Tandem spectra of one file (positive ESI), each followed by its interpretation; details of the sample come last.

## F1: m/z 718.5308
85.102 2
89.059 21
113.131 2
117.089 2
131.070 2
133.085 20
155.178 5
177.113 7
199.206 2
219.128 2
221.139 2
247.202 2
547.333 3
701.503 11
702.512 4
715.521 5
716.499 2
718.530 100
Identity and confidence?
The ion is C35H76NO13+. Confidence 0.97. RT 8.7 min.
Peak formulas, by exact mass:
m/z 89.059 C4H9O2+
m/z 131.070 C6H11O3+
m/z 133.085 C6H13O3+
m/z 155.178 C11H23+
m/z 221.139 C13H19NO2+•
m/z 701.503 C35H73O13+
m/z 718.530 precursor

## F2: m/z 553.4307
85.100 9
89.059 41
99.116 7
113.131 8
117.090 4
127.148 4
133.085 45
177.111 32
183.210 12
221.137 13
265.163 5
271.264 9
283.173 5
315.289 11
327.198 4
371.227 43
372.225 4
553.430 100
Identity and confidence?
Likely formula C29H60O9 ([M+H]+, ion C29H61O9+). Class: Organooxygen compounds. Confidence 0.98. RT 9.2 min.
Possible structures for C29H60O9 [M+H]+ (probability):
CCCCCCCCCCCCCOCCOCCOCCOCCOCCOCCOCCOCCO, p=36%
CC(C)CCCCCCCCCCOCCOCCOCCOCCOCCOCCOCCOCCO, p=5%
not listed, p=59%
Peak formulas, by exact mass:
m/z 89.059 C4H9O2+
m/z 99.116 C7H15+
m/z 117.090 C6H13O2+
m/z 127.148 C9H19+
m/z 133.085 C6H13O3+
m/z 183.210 C13H27+
m/z 221.137 C10H21O5+
m/z 265.163 C12H25O6+
m/z 283.173 C12H27O7+
m/z 327.198 C14H31O8+
m/z 371.227 C16H35O9+
m/z 553.430 precursor

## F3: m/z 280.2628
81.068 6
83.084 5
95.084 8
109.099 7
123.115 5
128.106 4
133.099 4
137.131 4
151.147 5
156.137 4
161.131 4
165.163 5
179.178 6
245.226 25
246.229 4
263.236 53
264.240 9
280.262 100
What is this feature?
The ion is C18H34NO+. Confidence 0.99. RT 9.3 min.
Peak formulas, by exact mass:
m/z 83.084 C6H11+
m/z 95.084 C7H11+
m/z 123.115 C9H15+
m/z 128.106 C7H14NO+
m/z 137.131 C10H17+
m/z 151.147 C11H19+
m/z 156.137 C9H18NO+
m/z 165.163 C12H21+
m/z 179.178 C13H23+
m/z 245.226 C18H29+
m/z 263.236 C18H31O+
m/z 280.262 precursor

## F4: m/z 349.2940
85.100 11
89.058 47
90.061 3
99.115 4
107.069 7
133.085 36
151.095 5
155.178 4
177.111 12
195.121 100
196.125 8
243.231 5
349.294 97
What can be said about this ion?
Likely formula C19H40O5 ([M+H]+, ion C19H41O5+). Confidence 0.97. RT 8.5 min.
Possible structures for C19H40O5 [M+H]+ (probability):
2-[2-[2-(2-undecoxyethoxy)ethoxy]ethoxy]ethanol, CCCCCCCCCCCOCCOCCOCCOCCO, p=7%
2-[2-[2-(2-undecan-2-yloxyethoxy)ethoxy]ethoxy]ethanol, CCCCCCCCCC(C)OCCOCCOCCOCCO, p=6%
not listed, p=87%
Peak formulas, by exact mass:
m/z 85.100 C6H13+
m/z 107.069 C4H11O3+
m/z 151.095 C6H15O4+
m/z 155.178 C11H23+
m/z 195.121 C8H19O5+
m/z 243.231 C15H31O2+
m/z 349.294 precursor

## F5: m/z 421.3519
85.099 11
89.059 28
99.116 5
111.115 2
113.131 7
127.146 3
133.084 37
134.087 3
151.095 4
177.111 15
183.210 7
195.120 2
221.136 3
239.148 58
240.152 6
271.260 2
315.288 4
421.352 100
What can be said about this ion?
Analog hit: Laureth-5 | CCCCCCCCCCCCOCCOCCOCCOCCOCCO | [M+H]+ | delta +14.0157 | +CH2. That gives C23H48O6 ([M+H]+). Likely change: one more CH2 (methylated form or homolog). The link is tentative. RT 9.1 min.
Peak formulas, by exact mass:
m/z 99.116 C7H15+
m/z 111.115 C8H15+
m/z 113.131 C8H17+
m/z 127.146 C9H19+
m/z 151.095 C6H15O4+
m/z 183.210 C13H27+
m/z 239.148 C10H23O6+
m/z 421.352 precursor

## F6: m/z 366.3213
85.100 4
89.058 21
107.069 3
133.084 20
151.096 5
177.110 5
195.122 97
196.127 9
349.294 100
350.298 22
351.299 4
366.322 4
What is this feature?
The ion is C19H44NO5+. Another ion of the same compound would help confirm this. Confidence 0.93. RT 8.5 min.
Peak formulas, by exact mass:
m/z 151.096 C6H15O4+
m/z 195.122 C8H19O5+
m/z 349.294 C19H41O5+
m/z 366.322 precursor

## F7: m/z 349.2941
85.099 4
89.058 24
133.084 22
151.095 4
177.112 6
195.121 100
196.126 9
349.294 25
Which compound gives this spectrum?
Likely formula C19H40O5 ([M+H]+, ion C19H41O5+). Confidence 0.98. RT 8.5 min.
Possible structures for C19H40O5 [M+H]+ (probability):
2-[2-[2-(2-undecoxyethoxy)ethoxy]ethoxy]ethanol, CCCCCCCCCCCOCCOCCOCCOCCO, p=7%
2-[2-[2-(2-undecan-2-yloxyethoxy)ethoxy]ethoxy]ethanol, CCCCCCCCCC(C)OCCOCCOCCOCCO, p=6%
not listed, p=87%
Peak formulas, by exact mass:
m/z 195.121 C8H19O5+
m/z 349.294 precursor

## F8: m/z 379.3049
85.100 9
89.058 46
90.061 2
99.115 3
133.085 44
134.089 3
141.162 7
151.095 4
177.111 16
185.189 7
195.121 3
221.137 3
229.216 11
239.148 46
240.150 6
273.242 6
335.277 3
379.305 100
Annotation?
The ion is C20H43O6+. Confidence 1.00. RT 8.0 min.
Peak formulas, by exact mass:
m/z 85.100 C6H13+
m/z 89.058 C4H9O2+
m/z 99.115 C7H15+
m/z 133.085 C6H13O3+
m/z 141.162 C10H21+
m/z 151.095 C6H15O4+
m/z 185.189 C12H25O+
m/z 195.121 C8H19O5+
m/z 221.137 C10H21O5+
m/z 239.148 C10H23O6+
m/z 335.277 C18H39O5+
m/z 379.305 precursor

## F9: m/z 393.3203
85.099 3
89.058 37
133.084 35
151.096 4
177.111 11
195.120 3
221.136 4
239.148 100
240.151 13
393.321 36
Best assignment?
Likely formula C21H44O6 ([M+H]+, ion C21H45O6+). Class: Organooxygen compounds. Confidence 0.99. RT 8.5 min.
Possible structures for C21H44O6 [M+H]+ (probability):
2-[2-[2-[2-(2-undecoxyethoxy)ethoxy]ethoxy]ethoxy]ethanol, CCCCCCCCCCCOCCOCCOCCOCCOCCO, p=18%
CCCCCCCCCC(C)OCCOCCOCCOCCOCCO, p=12%
not listed, p=70%
Peak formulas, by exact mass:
m/z 239.148 C10H23O6+
m/z 393.321 precursor

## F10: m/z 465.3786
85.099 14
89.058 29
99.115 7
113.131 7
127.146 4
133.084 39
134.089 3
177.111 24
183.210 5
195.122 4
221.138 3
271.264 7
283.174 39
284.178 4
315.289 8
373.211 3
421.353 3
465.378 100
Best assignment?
Likely formula C25H52O7 ([M+H]+, ion C25H53O7+). Confidence 0.98. RT 9.1 min.
Possible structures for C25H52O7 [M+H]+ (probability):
CCCCCCCCCCCCCOCCOCCOCCOCCOCCOCCO, p=34%
CC(C)CCCCCCCCCCOCCOCCOCCOCCOCCOCCO, p=13%
not listed, p=53%
Peak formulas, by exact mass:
m/z 99.115 C7H15+
m/z 113.131 C8H17+
m/z 183.210 C13H27+
m/z 195.122 C8H19O5+
m/z 283.174 C12H27O7+
m/z 465.378 precursor

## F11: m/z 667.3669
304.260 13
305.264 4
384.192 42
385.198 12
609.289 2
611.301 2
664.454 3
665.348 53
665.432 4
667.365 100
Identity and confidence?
Not annotated. RT 9.9 min.

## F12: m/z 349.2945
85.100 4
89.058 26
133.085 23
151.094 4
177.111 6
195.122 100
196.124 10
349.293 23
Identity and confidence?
Likely formula C19H40O5 ([M+H]+, ion C19H41O5+). Confidence 0.98. RT 8.5 min.
Possible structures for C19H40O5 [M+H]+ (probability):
2-[2-[2-(2-undecoxyethoxy)ethoxy]ethoxy]ethanol, CCCCCCCCCCCOCCOCCOCCOCCO, p=7%
2-[2-[2-(2-undecan-2-yloxyethoxy)ethoxy]ethoxy]ethanol, CCCCCCCCCC(C)OCCOCCOCCOCCO, p=6%
not listed, p=87%
Peak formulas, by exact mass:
m/z 85.100 C6H13+
m/z 195.122 C8H19O5+
m/z 349.293 precursor

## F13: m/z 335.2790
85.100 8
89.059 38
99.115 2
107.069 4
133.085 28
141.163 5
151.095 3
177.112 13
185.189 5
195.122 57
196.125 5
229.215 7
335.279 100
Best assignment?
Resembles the [M+H]+ spectrum of Tetraethyleneglycol monobutyl ether (CCCCOCCOCCOCCOCCO, m/z 251.1853); the precursor differs by +C6H12. So [M+H]+ of C18H38O5. The scaffold is a hypothesis. RT 8.1 min.
Peak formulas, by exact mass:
m/z 107.069 C4H11O3+
m/z 141.163 C10H21+
m/z 151.095 C6H15O4+
m/z 185.189 C12H25O+
m/z 195.122 C8H19O5+
m/z 229.215 C14H29O2+
m/z 335.279 precursor

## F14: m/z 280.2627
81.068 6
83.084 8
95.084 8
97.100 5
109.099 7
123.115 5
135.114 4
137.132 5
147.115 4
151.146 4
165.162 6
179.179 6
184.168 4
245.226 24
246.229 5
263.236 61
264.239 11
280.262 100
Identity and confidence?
The ion is C18H34NO+. Confidence 0.99. RT 9.3 min.
Peak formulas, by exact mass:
m/z 81.068 C6H9+
m/z 95.084 C7H11+
m/z 97.100 C7H13+
m/z 123.115 C9H15+
m/z 137.132 C10H17+
m/z 147.115 C11H15+
m/z 165.162 C12H21+
m/z 179.179 C13H23+
m/z 184.168 C11H22NO+
m/z 263.236 C18H31O+
m/z 280.262 precursor

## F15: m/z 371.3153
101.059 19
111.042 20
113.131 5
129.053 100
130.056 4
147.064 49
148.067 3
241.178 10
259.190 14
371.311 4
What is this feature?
Tentative: Di(2-ethylhexyl) adipate (C22H42O4, [M+H]+), CCCCC(CC)COC(=O)CCCCC(=O)OCC(CC)CCCC, or a close isomer. RT 11.4 min.
Peak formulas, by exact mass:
m/z 101.059 C5H9O2+
m/z 111.042 C6H7O2+
m/z 129.053 C6H9O3+
m/z 147.064 C6H11O4+
m/z 241.178 C14H25O3+
m/z 371.311 precursor

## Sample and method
Mass spectrometer: maXis
Method: maXis
Run type: blank
Dataset: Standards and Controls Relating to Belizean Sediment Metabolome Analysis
Tags: Sediment metabolome
MassIVE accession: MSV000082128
